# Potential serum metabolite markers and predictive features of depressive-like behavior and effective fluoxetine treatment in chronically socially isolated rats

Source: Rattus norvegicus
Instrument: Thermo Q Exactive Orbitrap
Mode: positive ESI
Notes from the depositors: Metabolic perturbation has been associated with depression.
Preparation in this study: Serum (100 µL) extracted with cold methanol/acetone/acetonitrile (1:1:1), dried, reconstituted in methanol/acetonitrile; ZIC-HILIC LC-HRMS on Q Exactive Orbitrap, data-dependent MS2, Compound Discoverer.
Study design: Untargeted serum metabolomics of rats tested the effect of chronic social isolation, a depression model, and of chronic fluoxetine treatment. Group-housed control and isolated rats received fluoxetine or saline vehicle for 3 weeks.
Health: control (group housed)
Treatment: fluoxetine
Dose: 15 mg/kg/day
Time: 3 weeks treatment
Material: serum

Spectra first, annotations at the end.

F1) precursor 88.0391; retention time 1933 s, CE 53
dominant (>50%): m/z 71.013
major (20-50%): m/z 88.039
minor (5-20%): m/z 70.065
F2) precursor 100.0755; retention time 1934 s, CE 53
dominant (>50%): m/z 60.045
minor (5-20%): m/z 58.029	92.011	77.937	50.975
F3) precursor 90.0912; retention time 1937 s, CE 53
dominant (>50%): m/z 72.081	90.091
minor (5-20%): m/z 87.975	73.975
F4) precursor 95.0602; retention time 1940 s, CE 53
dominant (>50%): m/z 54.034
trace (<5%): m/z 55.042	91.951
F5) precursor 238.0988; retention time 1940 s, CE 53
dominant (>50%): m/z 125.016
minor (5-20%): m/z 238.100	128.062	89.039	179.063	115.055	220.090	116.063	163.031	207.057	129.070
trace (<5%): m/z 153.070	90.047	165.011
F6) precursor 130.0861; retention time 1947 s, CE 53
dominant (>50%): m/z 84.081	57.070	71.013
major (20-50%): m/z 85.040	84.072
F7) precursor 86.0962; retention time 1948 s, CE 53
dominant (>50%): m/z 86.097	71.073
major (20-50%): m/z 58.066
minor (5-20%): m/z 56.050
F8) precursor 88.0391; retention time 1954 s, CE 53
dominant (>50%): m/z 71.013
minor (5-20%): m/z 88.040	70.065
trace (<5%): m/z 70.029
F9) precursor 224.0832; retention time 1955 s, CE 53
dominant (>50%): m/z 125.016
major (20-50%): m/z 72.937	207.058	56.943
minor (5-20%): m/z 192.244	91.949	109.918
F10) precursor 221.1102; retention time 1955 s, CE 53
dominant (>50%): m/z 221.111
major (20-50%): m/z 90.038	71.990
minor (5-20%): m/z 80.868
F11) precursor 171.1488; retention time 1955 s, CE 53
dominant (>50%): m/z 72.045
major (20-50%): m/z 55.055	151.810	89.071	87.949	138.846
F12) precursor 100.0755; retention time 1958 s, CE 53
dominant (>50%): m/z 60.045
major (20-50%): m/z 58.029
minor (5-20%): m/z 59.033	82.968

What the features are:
F1 (88.0391): Composition C3H6NO2+; not identified further.
Fragment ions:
  71.013 C3H3O2+
  88.039 C3H6NO2+ (precursor)
F2 (100.0755): Composition C5H10NO+; not identified further.
Fragment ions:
  58.029 C2H4NO+
  60.045 C2H6NO+
Possible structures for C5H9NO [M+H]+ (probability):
  3-propan-2-ylaziridin-2-one, CC(C)C1NC1=O: 0.12
  alpha-Valerolactam, CCCC1NC1=O: 0.08
  N-methylcyclopropanecarboxamide, CNC(=O)C1CC1: 0.03
  not listed: 0.77
F3 (90.0912): C4H12NO+; most likely C4H11NO as [M+H]+. No structure assigned.
Fragment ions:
  72.081 C4H10N+
  90.091 C4H12NO+ (precursor)
Possible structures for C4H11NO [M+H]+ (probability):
  Dimethylethanolamine, CN(C)CCO: 0.41
  N-methylpropan-1-amine oxide, CCC[NH+](C)[O-]: 0.12
  2-(ethylamino)ethanol, CCNCCO: 0.12
  not listed: 0.35
F4 (95.0602): Composition C5H7N2+; not identified further.
Fragment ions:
  54.034 C3H4N+
F5 (238.0988): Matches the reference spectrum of Ketamine. Formula C13H16ClNO, ion [M+H]+, structure CNC1(c2ccccc2Cl)CCCCC1=O. Belongs to Benzenoids / Benzene and substituted derivatives.
Fragment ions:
  89.039 C7H5+
  115.055 C9H7+
  125.016 C7H6Cl+ chlorobenzyl
  129.070 C10H9+
  163.031 C10H8Cl+
  165.011 C9H6ClO+
  238.100 C13H17ClNO+ (precursor)
F6 (130.0861): Composition C6H12NO2+; not identified further.
Fragment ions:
  57.070 C4H9+
  71.013 C3H3O2+
  84.081 C5H10N+
F7 (86.0962): Composition C5H12N+; not identified further. Likely class: Organonitrogen compounds.
Fragment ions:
  56.050 C3H6N+
  58.066 C3H8N+
  86.097 C5H12N+ (precursor)
F8 (88.0391): Composition C3H6NO2+; not identified further.
Fragment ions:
  71.013 C3H3O2+
  88.040 C3H6NO2+ (precursor)
F9 (224.0832): Composition C12H15ClNO+; not identified further.
Fragment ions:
  125.016 C7H6Cl+
  207.058 C12H12ClO+
F10 (221.1102): C12H16N2S, seen as [M+H]+; assigned to Xylazine, Cc1cccc(C)c1NC1=NCCCS1. Likely class: Benzene and substituted derivatives.
Fragment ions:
  71.990 C2H2NS+
  90.038 C3H8NS+
  221.111 C12H17N2S+ (precursor)
Possible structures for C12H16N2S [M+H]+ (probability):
  Xylazine, Cc1cccc(C)c1NC1=NCCCS1: 0.90
  not listed: 0.10
F11 (171.1488): C9H19N2O+; most likely C9H18N2O as [M+H]+. No structure assigned. Likely class: Organic carbonic acids and derivatives.
Fragment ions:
  55.055 C4H7+
  72.045 C3H6NO+
  89.071 C3H9N2O+
Possible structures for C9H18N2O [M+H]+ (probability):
  3-Cyclohexyl-1,1-dimethylurea, CN(C)C(=O)NC1CCCCC1: 0.10
  N,N,4,4,6-pentamethyl-5,6-dihydro-1,3-oxazin-2-amine, CC1CC(C)(C)N=C(N(C)C)O1: 0.04
  not listed: 0.86
F12 (100.0755): Composition C5H10NO+; not identified further.
Fragment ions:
  58.029 C2H4NO+
  60.045 C2H6NO+
